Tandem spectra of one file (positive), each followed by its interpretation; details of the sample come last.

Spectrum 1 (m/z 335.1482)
    (107.0466 : 6)
    (120.0787 : 4)
    (121.0636 : 19) C8H9O+
    (123.0417 : 82) C7H7O2+
    (124.0443 : 5)
    (129.0683 : 4) C10H9+
    (137.0570 : 14)
    (149.0574 : 43) C9H9O2+ (C9H14O4 lost)
    (150.0615 : 6)
    (160.0498 : 8)
    (161.0557 : 11)
    (163.0733 : 30) C10H11O2+ (C8H12O4 lost)
    (175.0730 : 100) C11H11O2+ (C7H12O4 lost)
    (176.0774 : 12)
    (189.0875 : 7)
    (193.0852 : 6)
    (237.1213 : 8)
    (299.1256 : 7) C18H19O4+ (2 H2O lost)
Call: C18H23O6+; most likely C18H22O6 as [M+H]+. No structure assigned. RT = 166 s

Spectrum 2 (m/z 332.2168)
    (70.0650 : 6) C4H8N+
    (84.0787 : 7)
    (86.0953 : 26) C5H12N+
    (105.0663 : 6)
    (120.0802 : 5) C8H10N+
    (123.0410 : 16) C5H5N3O+•
    (128.1041 : 18)
    (135.0771 : 6)
    (145.0634 : 8) C10H9O+ (C5H21N3O4 lost)
    (149.0579 : 23) C9H9O2+ (C6H21N3O3 lost)
    (150.0640 : 7)
    (155.1165 : 6) C8H15N2O+ (C7H15NO4 lost)
    (159.0792 : 6) C11H11O+ (C4H19N3O4 lost)
    (161.0575 : 25) C10H9O2+ (C5H21N3O3 lost)
    (173.1259 : 100) C8H17N2O2+ (C7H13NO3 lost)
    (179.0679 : 9) C10H11O3+ (C5H19N3O2 lost)
    (187.0743 : 11)
    (188.0768 : 5)
    (190.1220 : 9)
    (201.1160 : 5)
    (205.0841 : 6)
    (233.1255 : 11) C13H17N2O2+ (C2H13NO3 lost)
    (234.1243 : 19)
    (235.1404 : 9) C13H19N2O2+ (C2H11NO3 lost)
    (255.0626 : 5)
    (255.1006 : 9)
    (279.1010 : 14)
    (297.1134 : 9)
Call: C15H30N3O5+; most likely C15H29N3O5 as [M+H]+. No structure assigned. Class: Carboxylic acids and derivatives. RT = 174 s.
Possible structures for C15H29N3O5 [M+H]+ (probability): Ser-Ile-Ile, CCC(C)C(NC(=O)C(NC(=O)C(N)CO)C(C)CC)C(=O)O (8%); Ser-Leu-Leu, CC(C)CC(NC(=O)C(CC(C)C)NC(=O)C(N)CO)C(=O)O (4%); Ser-Ile-Leu, CCC(C)C(NC(=O)C(N)CO)C(=O)NC(CC(C)C)C(=O)O (3%); other (85%)

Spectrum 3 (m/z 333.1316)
    (86.0951 : 6)
    (121.0643 : 4) C8H9O+
    (123.0419 : 71) C7H7O2+
    (124.0444 : 7)
    (137.0580 : 5) C8H9O2+ (C10H12O4 lost)
    (145.0629 : 54) C10H9O+ (C8H12O5 lost)
    (146.0677 : 7)
    (149.0579 : 100) C9H9O2+ (C9H12O4 lost)
    (150.0606 : 7)
    (159.0790 : 9) C11H11O+ (C7H10O5 lost)
    (161.0576 : 41) C10H9O2+ (C8H12O4 lost)
    (173.1261 : 12)
    (179.0676 : 33) C10H11O3+ (C8H10O3 lost)
    (180.0717 : 5)
    (187.0734 : 26) C12H11O2+ (C6H10O4 lost)
    (188.0739 : 5)
    (205.0845 : 13) C12H13O3+ (C6H8O3 lost)
    (209.0952 : 5)
    (213.0889 : 5) C14H13O2+ (C4H8O4 lost)
    (227.1036 : 11) C15H15O2+ (C3H6O4 lost)
    (233.0920 : 5) C17H13O+ (CH8O5 lost)
    (237.0898 : 9) C16H13O2+ (C2H8O4 lost)
    (240.0769 : 5)
    (251.1039 : 9) C17H15O2+ (CH6O4 lost)
    (255.0991 : 20) C16H15O3+ (C2H6O3 lost)
    (261.0889 : 7) C18H13O2+ (H8O4 lost)
    (279.0993 : 43) C18H15O3+ (3 H2O lost)
    (297.1088 : 18) C18H17O4+ (2 H2O lost)
Call: The ion is C18H21O6+. RT = 175 s

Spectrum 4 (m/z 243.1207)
    (91.0520 : 19)
    (105.0679 : 8) C8H9+ (C4H10O5 lost)
    (117.0680 : 8) C9H9+ (C3H10O5 lost)
    (119.0833 : 100) C9H11+ (C3H8O5 lost)
    (120.0871 : 7)
    (133.0994 : 23) C10H13+ (C2H6O5 lost)
    (137.0942 : 47) C9H13O+ (C3H6O4 lost)
    (138.0978 : 5)
    (147.0790 : 5) C10H11O+ (C2H8O4 lost)
    (161.0941 : 18) C11H13O+ (CH6O4 lost)
    (165.0869 : 15)
    (179.1044 : 17) C11H15O2+ (CH2O2 + H2O lost)
Call: C12H19O5+; most likely C12H18O5 as [M+H]+. No structure assigned. RT = 179 s

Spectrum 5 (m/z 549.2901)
    (84.0794 : 4) C5H10N+
    (86.0942 : 13)
    (100.0728 : 18)
    (116.0681 : 32)
    (120.0782 : 34)
    (126.0882 : 20)
    (136.0738 : 5) C8H10NO+
    (144.0988 : 17)
    (146.0788 : 100) C6H12NO3+
    (147.0814 : 4)
    (156.0710 : 7)
    (180.0972 : 5)
    (190.1205 : 5) C12H16NO+
    (213.1573 : 6) C11H21N2O2+
    (239.1732 : 94) C13H23N2O2+
    (240.1763 : 15)
    (257.1828 : 9) C13H25N2O3+
    (259.1627 : 78) C12H23N2O4+
    (260.1643 : 14)
    (263.1361 : 71) C14H19N2O3+
    (264.1407 : 7)
    (267.1671 : 33) C14H23N2O3+
    (285.1772 : 5) C14H25N2O4+
    (287.1569 : 37) C13H23N2O5+
    (288.1619 : 10)
    (414.2391 : 9)
    (434.2256 : 6) C22H32N3O6+ (C5H9NO2 lost)
    (529.3023 : 8)
Call: C27H41N4O8+; most likely C27H40N4O8 as [M+H]+. No structure assigned. RT = 210 s

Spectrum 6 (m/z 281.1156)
    (77.0374 : 5) C6H5+
    (91.0525 : 6) C7H7+ (C11H10O3 lost)
    (95.0844 : 5) C7H11+ (C11H6O3 lost)
    (105.0683 : 8) C8H9+ (C10H8O3 lost)
    (107.0473 : 100) C7H7O+ (C11H10O2 lost)
    (121.0268 : 5) C7H5O2+ (C11H12O lost)
    (133.0628 : 24) C9H9O+ (C9H8O2 lost)
    (145.0622 : 42) C10H9O+ (C8H8O2 lost)
    (146.0652 : 5)
    (159.0778 : 12) C11H11O+ (C7H6O2 lost)
    (161.0576 : 84) C10H9O2+ (C8H8O lost)
    (162.0623 : 7)
    (165.0712 : 6)
    (181.0544 : 5)
    (187.0733 : 17) C12H11O2+ (C6H6O lost)
    (221.0962 : 9)
    (235.1066 : 9)
    (239.1047 : 9) C16H15O2+ (C2H2O lost)
    (263.1043 : 21) C18H15O2+ (H2O lost)
    (281.1146 : 17) C18H17O3+ (precursor)
Call: The ion is C18H17O3+. RT = 211 s

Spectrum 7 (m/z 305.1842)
    (95.0819 : 7)
    (108.0786 : 18) C7H10N+ (C10H15NO3 lost)
    (120.0787 : 14) C8H10N+ (C9H15NO3 lost)
    (121.0866 : 8)
    (124.0739 : 16) C7H10NO+ (C10H15NO2 lost)
    (138.0887 : 20) C8H12NO+ (C9H13NO2 lost)
    (162.0892 : 9) C10H12NO+ (C7H13NO2 lost)
    (166.0843 : 15) C9H12NO2+ (C8H13NO lost)
    (167.0914 : 4)
    (180.0995 : 100) C10H14NO2+ (C7H11NO lost)
    (181.1025 : 10)
    (245.1625 : 18) C15H21N2O+ (C2H4O2 lost)
Call: The ion is C17H25N2O3+. RT = 221 s

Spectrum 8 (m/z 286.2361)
    (107.0809 : 4)
    (119.0841 : 5) C9H11+ (C7H21NO3 lost)
    (250.2138 : 21) C16H28NO+ (2 H2O lost)
    (251.2191 : 5)
    (268.2251 : 100) C16H30NO2+ (H2O lost)
    (269.2292 : 8)
    (286.2355 : 34) C16H32NO3+ (precursor)
Call: C16H32NO3+; most likely C16H31NO3 as [M+H]+. No structure assigned. RT = 221 s.
Possible structures for C16H31NO3 [M+H]+ (probability): CC1NC(CCCCCCCCCC(=O)O)CCC1O (in silico) (14%); other (86%)

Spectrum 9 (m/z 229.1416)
    (79.0523 : 6) C6H7+ (C6H14O4 lost)
    (81.0682 : 69) C6H9+ (C6H12O4 lost)
    (91.0509 : 14)
    (93.0684 : 20) C7H9+ (C5H12O4 lost)
    (95.0839 : 42) C7H11+ (C5H10O4 lost)
    (105.0677 : 61) C8H9+ (C4H12O4 lost)
    (107.0821 : 24)
    (109.0249 : 6)
    (109.0625 : 8) C7H9O+ (C5H12O3 lost)
    (109.0998 : 7) C8H13+ (C4H8O4 lost)
    (117.0675 : 6) C9H9+ (C3H12O4 lost)
    (119.0833 : 36) C9H11+ (C3H10O4 lost)
    (121.0999 : 26) C9H13+ (C3H8O4 lost)
    (123.0781 : 14) C8H11O+ (C4H10O3 lost)
    (123.1149 : 88) C9H15+ (C3H6O4 lost)
    (124.1174 : 10)
    (131.0471 : 7)
    (133.1006 : 8) C10H13+ (C2H8O4 lost)
    (137.1304 : 16) C10H17+ (C2H4O4 lost)
    (147.1149 : 100) C11H15+ (CH6O4 lost)
    (148.1166 : 7)
    (155.0812 : 7)
    (165.1246 : 40) C11H17O+ (CH2O2 + H2O lost)
    (175.0399 : 18)
    (175.1066 : 15)
    (185.0580 : 6)
    (193.1193 : 14) C12H17O2+ (2 H2O lost)
    (213.0501 : 19)
Call: Tentative: FA 12:2;O2 (C12H20O4, [M+H]+). Belongs to fatty acid. RT = 227 s

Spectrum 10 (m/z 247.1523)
    (81.0680 : 30) C6H9+ (C6H14O5 lost)
    (91.0527 : 9) C7H7+ (C5H16O5 lost)
    (93.0682 : 14) C7H9+ (C5H14O5 lost)
    (95.0837 : 23) C7H11+ (C5H12O5 lost)
    (97.0617 : 6)
    (105.0676 : 39)
    (107.0835 : 22) C8H11+ (C4H12O5 lost)
    (109.0628 : 17) C7H9O+ (C5H14O4 lost)
    (109.1005 : 6) C8H13+ (C4H10O5 lost)
    (119.0834 : 18) C9H11+ (C3H12O5 lost)
    (121.0990 : 27) C9H13+ (C3H10O5 lost)
    (123.0782 : 11) C8H11O+ (C4H12O4 lost)
    (123.1145 : 74) C9H15+ (C3H8O5 lost)
    (124.1201 : 5)
    (133.0977 : 5)
    (137.1296 : 9)
    (145.0994 : 5)
    (147.1149 : 100) C11H15+ (CH8O5 lost)
    (148.1178 : 8)
    (151.1094 : 7) C10H15O+ (C2H8O4 lost)
    (165.1250 : 54) C11H17O+ (CH6O4 lost)
    (166.1275 : 8)
    (175.1107 : 14) C12H15O+ (H8O4 lost)
    (193.1201 : 11) C12H17O2+ (3 H2O lost)
Call: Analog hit: FA 12:2;O2 | [M+H]+ | delta +18.0106 | +H2O. That gives C12H23O5+. The scaffold is a hypothesis. RT = 228 s

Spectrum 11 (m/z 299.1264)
    (105.0682 : 11) C8H9+ (C10H10O4 lost)
    (107.0474 : 100) C7H7O+ (C11H12O3 lost)
    (108.0500 : 6)
    (117.0676 : 8)
    (121.0633 : 12) C8H9O+ (C10H10O3 lost)
    (131.0484 : 5) C9H7O+ (C9H12O3 lost)
    (132.0524 : 5)
    (133.0627 : 87) C9H9O+ (C9H10O3 lost)
    (134.0682 : 6)
    (145.0631 : 35) C10H9O+ (C8H10O3 lost)
    (146.0646 : 6)
    (147.0771 : 4)
    (149.0575 : 21) C9H9O2+ (C9H10O2 lost)
    (159.0786 : 15) C11H11O+ (C7H8O3 lost)
    (161.0563 : 5)
    (180.1003 : 4)
    (217.0995 : 5) C17H13+ (CH6O4 lost)
    (220.0845 : 6)
    (235.1096 : 5) C17H15O+ (CH2O2 + H2O lost)
    (245.0942 : 12) C18H13O+ (3 H2O lost)
    (248.0829 : 10)
    (263.1065 : 12)
Call: Formula C18H18O4, ion [M+H]+. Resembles Enterolactone (O=C1OCC(Cc2cccc(O)c2)C1Cc1cccc(O)c1) but not peak for peak; possibly an isomer. Class: Lignans, neolignans and related compounds > Furanoid lignans. RT = 229 s

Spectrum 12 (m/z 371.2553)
    (95.0836 : 20) C7H11+
    (105.0675 : 16)
    (107.0839 : 20) C8H11+
    (109.0992 : 22) C8H13+
    (119.0845 : 17) C9H11+
    (133.0990 : 18) C10H13+
    (135.1140 : 20)
    (143.0828 : 17)
    (145.0986 : 29) C11H13+
    (147.1148 : 32) C11H15+
    (157.0994 : 26) C12H13+
    (159.1125 : 24)
    (171.1153 : 16) C13H15+
    (183.1139 : 16) C14H15+ (C10H20O3 lost)
    (185.1289 : 23)
    (197.1298 : 24) C15H17+ (C9H18O3 lost)
    (211.1456 : 53) C16H19+ (C8H16O3 lost)
    (225.1617 : 19) C17H21+ (C7H14O3 lost)
    (239.1770 : 19) C18H23+ (C6H12O3 lost)
    (240.1850 : 24) C18H24+•
    (252.1852 : 70) C19H24+•
    (253.1926 : 41) C19H25+ (C5H10O3 lost)
    (255.1727 : 47) C18H23O+ (C6H12O2 lost)
    (270.1957 : 100) C19H26O+•
    (271.2010 : 44)
    (335.2377 : 16)
    (353.2459 : 55)
    (369.2227 : 81)
Call: The ion is C24H35O3+. Another ion of the same compound would help confirm this. RT = 232 s

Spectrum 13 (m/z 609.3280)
    (166.0855 : 6)
    (299.1383 : 16)
    (331.1638 : 8)
    (343.1641 : 6) C24H23O2+
    (344.1703 : 10) C22H22N3O+
    (358.1502 : 5) C22H20N3O2+
    (359.1584 : 100)
    (360.1645 : 34)
    (361.1698 : 6)
    (456.2490 : 10) C30H34NO3+ (C3H11N3O4 lost)
    (464.2141 : 5)
    (465.2235 : 5) C28H33O6+ (C5H12N4O lost)
    (466.2323 : 92) C31H32NO3+ (C2H13N3O4 lost)
    (467.2378 : 34)
    (468.2474 : 20) C31H34NO3+ (C2H11N3O4 lost)
    (469.2506 : 5)
    (484.2429 : 12) C31H34NO4+ (C2H11N3O3 lost)
    (485.2514 : 23) C31H35NO4+•
    (486.2552 : 8)
    (591.3152 : 26)
    (592.3196 : 7)
Call: C33H45N4O7+; most likely C33H44N4O7 as [M+H]+. No structure assigned. Class: Tetrapyrroles and derivatives. RT = 235 s

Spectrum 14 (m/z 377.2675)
    (93.0673 : 13)
    (95.0839 : 20) C7H11+
    (105.0670 : 31)
    (119.0831 : 23) C9H11+
    (121.0996 : 21) C9H13+
    (131.0827 : 18)
    (133.0988 : 29) C10H13+
    (135.1133 : 13)
    (145.0995 : 23) C11H13+
    (147.1151 : 24) C11H15+
    (157.0986 : 16) C12H13+
    (159.1155 : 44) C12H15+
    (161.1311 : 26) C12H17+
    (163.1092 : 15) C11H15O+
    (171.1163 : 24)
    (173.1303 : 14) C13H17+
    (185.1302 : 23) C14H17+ (C9H20O4 lost)
    (187.1418 : 17)
    (197.1282 : 12)
    (199.1452 : 26) C15H19+ (C8H18O4 lost)
    (211.1449 : 12)
    (213.1607 : 35) C16H21+ (C7H16O4 lost)
    (231.1376 : 16)
    (247.1684 : 12)
    (281.2265 : 22)
    (323.2326 : 14) C23H31O+ (3 H2O lost)
    (341.2452 : 100) C23H33O2+ (2 H2O lost)
    (342.2524 : 34) C23H34O2+•
Call: The ion is C23H37O4+. Class: Steroids and steroid derivatives. RT = 254 s

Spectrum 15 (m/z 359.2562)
    (105.0674 : 28)
    (107.0828 : 34)
    (109.0992 : 20) C8H13+
    (119.0838 : 41) C9H11+
    (121.0987 : 47) C9H13+
    (131.0828 : 30)
    (133.0995 : 39) C10H13+
    (135.1142 : 33) C10H15+
    (145.0978 : 61)
    (147.1140 : 52)
    (149.1285 : 20)
    (157.0984 : 25) C12H13+
    (159.1155 : 96) C12H15+
    (160.1164 : 20)
    (161.1306 : 56) C12H17+ (C11H18O3 lost)
    (171.1148 : 52) C13H15+ (C10H20O3 lost)
    (173.1299 : 54) C13H17+ (C10H18O3 lost)
    (185.1296 : 45) C14H17+ (C9H18O3 lost)
    (187.1444 : 28)
    (197.1303 : 22) C15H17+ (C8H18O3 lost)
    (199.1470 : 50) C15H19+ (C8H16O3 lost)
    (211.1460 : 28) C16H19+ (C7H16O3 lost)
    (213.1608 : 36) C16H21+ (C7H14O3 lost)
    (253.1933 : 100) C19H25+ (C4H10O3 lost)
    (254.2022 : 24)
    (281.2242 : 42) C21H29+ (C2H6O3 lost)
    (327.2291 : 85) C22H31O2+ (CH4O lost)
    (341.2469 : 69)
Call: The ion is C23H35O3+. Class: Steroids and steroid derivatives. RT = 257 s

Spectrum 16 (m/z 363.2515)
    (105.0674 : 20)
    (107.0832 : 22)
    (119.0828 : 21)
    (121.0990 : 27) C9H13+
    (131.0829 : 21) C10H11+
    (133.0985 : 43)
    (143.0832 : 35) C11H11+
    (145.0990 : 56) C11H13+
    (147.1145 : 32) C11H15+
    (157.0988 : 22) C12H13+
    (159.1145 : 67) C12H15+
    (161.1308 : 41) C12H17+
    (169.0986 : 32) C13H13+ (C9H22O4 lost)
    (171.1136 : 37)
    (173.1300 : 38) C13H17+ (C9H18O4 lost)
    (185.1281 : 26)
    (197.1306 : 33) C15H17+ (C7H18O4 lost)
    (243.1359 : 28)
    (251.1777 : 100) C19H23+ (C3H12O4 lost)
    (253.1931 : 94) C19H25+ (C3H10O4 lost)
    (254.1988 : 28)
    (269.1879 : 34) C19H25O+ (C3H10O3 lost)
    (271.2030 : 34) C19H27O+ (C3H8O3 lost)
    (281.2253 : 38)
    (297.2192 : 27) C21H29O+ (CH6O3 lost)
    (299.2352 : 37) C21H31O+ (CH2O2 + H2O lost)
    (309.2204 : 26)
    (327.2303 : 74)
Call: The ion is C22H35O4+. Class: Steroids and steroid derivatives. RT = 263 s

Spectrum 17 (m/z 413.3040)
    (95.0836 : 71) C7H11+
    (105.0691 : 26) C8H9+
    (107.0839 : 28) C8H11+
    (119.0842 : 27) C9H11+
    (121.0994 : 30) C9H13+
    (131.0833 : 37) C10H11+
    (133.0992 : 39) C10H13+
    (135.1136 : 34)
    (141.0884 : 45) C8H13O2+
    (145.0988 : 65) C11H13+
    (147.1142 : 60) C11H15+
    (157.0990 : 33) C12H13+
    (159.1147 : 94) C12H15+
    (161.1297 : 50) C12H17+
    (171.1149 : 31) C13H15+
    (173.1289 : 44)
    (185.1299 : 30) C14H17+
    (199.1463 : 42) C15H19+
    (211.1460 : 47) C16H19+
    (213.1610 : 30) C16H21+
    (252.1839 : 34)
    (253.1933 : 98) C19H25+ (C8H16O3 lost)
    (255.2076 : 31) C19H27+ (C8H14O3 lost)
    (270.1956 : 55)
    (271.2031 : 43)
    (355.2617 : 44)
    (395.2917 : 100) C27H39O2+ (H2O lost)
    (396.2961 : 25)
Call: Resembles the [M+H-2H2O]+ spectrum of a known compound (COC(=O)C(C)=CCCC(C)C1CCC2C3C(O)CC4CC(O)CCC4(C)C3CC(O)C12C, m/z 427.3207); the precursor differs by -CH2. Ion formula C27H41O3+. The scaffold is a hypothesis. RT = 267 s

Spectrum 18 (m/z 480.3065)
    (95.0829 : 8)
    (104.1051 : 31) C5H14NO+
    (107.0830 : 9)
    (109.1005 : 6) C8H13+
    (121.1006 : 6) C9H13+
    (135.1143 : 10) C10H15+
    (147.1142 : 9) C11H15+
    (161.1308 : 11) C12H17+
    (171.1122 : 6)
    (173.1295 : 8) C13H17+
    (175.1480 : 6)
    (184.0711 : 100) C5H15NO4P+
    (197.1303 : 6) C15H17+
    (215.1753 : 10)
    (233.1493 : 7)
    (247.1672 : 13) C16H23O2+
    (283.2381 : 8) C21H31+ (C2H16NO7P lost)
    (287.1999 : 6)
    (317.0649 : 10)
    (321.1857 : 10)
    (325.2487 : 8)
    (343.2602 : 32)
    (344.2621 : 9)
    (359.1581 : 37)
    (383.2549 : 56) C21H38NO3P+•
    (384.2589 : 12)
    (477.2434 : 9)
    (478.3209 : 14)
Call: [M+H]+ of LPC 15:1, C23H46NO7P (rule-based lipid annotation). RT = 277 s

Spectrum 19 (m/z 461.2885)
    (105.0673 : 10)
    (109.0634 : 10) C7H9O+
    (125.0572 : 14)
    (143.0854 : 9)
    (145.1005 : 13) C11H13+
    (147.1147 : 12) C11H15+
    (152.0556 : 13)
    (153.0531 : 16) C8H9O3+
    (155.0682 : 30) C8H11O3+
    (157.0986 : 12) C12H13+
    (159.1147 : 50) C12H15+
    (171.1161 : 15)
    (173.1295 : 11) C13H17+
    (185.1279 : 12)
    (187.1436 : 9)
    (197.1298 : 12) C15H17+
    (211.1469 : 9) C16H19+
    (247.1322 : 9)
    (253.1934 : 100) C19H25+
    (254.1975 : 36)
    (271.2066 : 22)
    (407.2576 : 27)
    (408.2602 : 15) C27H36O3+•
    (425.2664 : 35) C27H37O4+ (2 H2O lost)
    (426.2701 : 12)
    (443.2754 : 23) C27H39O5+ (H2O lost)
    (444.2772 : 12)
    (459.3012 : 10)
Call: The ion is C27H41O6+. Class: Steroids and steroid derivatives. RT = 281 s

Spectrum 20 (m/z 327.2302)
    (105.0676 : 11) C8H9+
    (107.0835 : 12) C8H11+
    (119.0830 : 8)
    (131.0831 : 11) C10H11+ (C12H20O2 lost)
    (133.0987 : 11) C10H13+ (C12H18O2 lost)
    (143.0834 : 27) C11H11+ (C11H20O2 lost)
    (144.0898 : 8)
    (145.0988 : 64) C11H13+ (C11H18O2 lost)
    (146.1027 : 9)
    (147.1143 : 14) C11H15+ (C11H16O2 lost)
    (157.0987 : 18) C12H13+ (C10H18O2 lost)
    (159.1145 : 41) C12H15+ (C10H16O2 lost)
    (171.1148 : 31) C13H15+ (C9H16O2 lost)
    (172.1197 : 8)
    (173.1311 : 18) C13H17+ (C9H14O2 lost)
    (183.1153 : 7) C14H15+ (C8H16O2 lost)
    (185.1293 : 11) C14H17+ (C8H14O2 lost)
    (197.1308 : 13) C15H17+ (C7H14O2 lost)
    (199.1452 : 12) C15H19+ (C7H12O2 lost)
    (213.1615 : 12) C16H21+ (C6H10O2 lost)
    (217.1196 : 10) C14H17O2+ (C8H14 lost)
    (219.1355 : 7) C14H19O2+ (C8H12 lost)
    (225.1618 : 7) C17H21+ (C5H10O2 lost)
    (239.1776 : 25) C18H23+ (C4H8O2 lost)
    (253.1928 : 100) C19H25+ (C3H6O2 lost)
    (254.1989 : 39)
    (281.2247 : 8) C21H29+ (CH2O2 lost)
    (327.2304 : 55) C22H31O2+ (precursor)
Call: Ion formula probably C22H31O2+. RT = 284 s

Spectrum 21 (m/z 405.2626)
    (95.0832 : 46)
    (105.0670 : 84)
    (107.0837 : 48) C8H11+
    (109.0999 : 42) C8H13+
    (119.0835 : 63) C9H11+
    (121.0996 : 43) C9H13+
    (131.0837 : 40) C10H11+
    (133.0990 : 72) C10H13+
    (135.1154 : 65) C10H15+
    (143.0842 : 36) C11H11+
    (145.0996 : 83) C11H13+
    (147.1153 : 100) C11H15+
    (149.1306 : 36) C11H17+
    (157.0989 : 49) C12H13+
    (159.1149 : 79) C12H15+
    (161.1301 : 51) C12H17+
    (173.1301 : 43) C13H17+
    (175.1090 : 35) C12H15O+
    (177.1244 : 35) C12H17O+
    (185.1309 : 44) C14H17+
    (193.1208 : 39) C12H17O2+
    (195.1370 : 36) C12H19O2+
    (199.1461 : 55) C15H19+
    (341.2454 : 98) C23H33O2+ (CH2O2 + H2O lost)
    (351.2287 : 61) C24H31O2+ (3 H2O lost)
    (355.2614 : 35)
    (369.2406 : 71) C24H33O3+ (2 H2O lost)
    (387.2502 : 70) C24H35O4+ (H2O lost)
Call: The ion is C24H37O5+. Class: Steroids and steroid derivatives. RT = 303 s

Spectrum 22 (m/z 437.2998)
    (97.0992 : 14) C7H13+
    (109.1006 : 7) C8H13+
    (119.0846 : 6) C9H11+
    (125.0940 : 20) C8H13O+
    (130.0837 : 9) C6H12NO2+
    (133.0981 : 5)
    (138.1248 : 6)
    (145.1004 : 8) C11H13+
    (171.0983 : 7)
    (201.1604 : 5) C15H21+
    (204.1728 : 100) C14H22N+
    (205.1764 : 17)
    (222.1844 : 10)
    (258.1850 : 13)
    (267.2052 : 92) C15H27N2O2+ (C9H14O3 lost)
    (268.2072 : 12)
    (275.2078 : 8) C17H27N2O+ (C7H14O4 lost)
    (276.1944 : 93) C17H26NO2+ (C7H15NO3 lost)
    (277.1976 : 24)
    (321.2157 : 28)
    (322.2194 : 6)
    (339.2262 : 52)
    (340.2315 : 11)
    (373.2698 : 6)
    (374.2707 : 7)
    (401.2794 : 6)
    (419.2878 : 8) C24H39N2O4+ (H2O lost)
    (437.2985 : 30) C24H41N2O5+ (precursor)
Call: Ion formula probably C24H41N2O5+. RT = 310 s

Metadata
Species: Mus musculus
Instrument: maXis
Study design: Fecal metabolomics of mice in a study of how CRTAM modulation affects the balance between gut microbiota and the mucosal immune system, at baseline and during enteric Salmonella infection. Fecal samples were collected from individual mice at several days around infection, alongside extraction blanks.
Time: day 10
Material: feces
Treatment: Salmonella infection
Sex: female
Method: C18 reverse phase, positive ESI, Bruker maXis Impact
Health: healthy
Extract: 50% methanol
Study: SEED - Mouse Fecal Samples
Tags: mouse, fecal, CMI, SEED
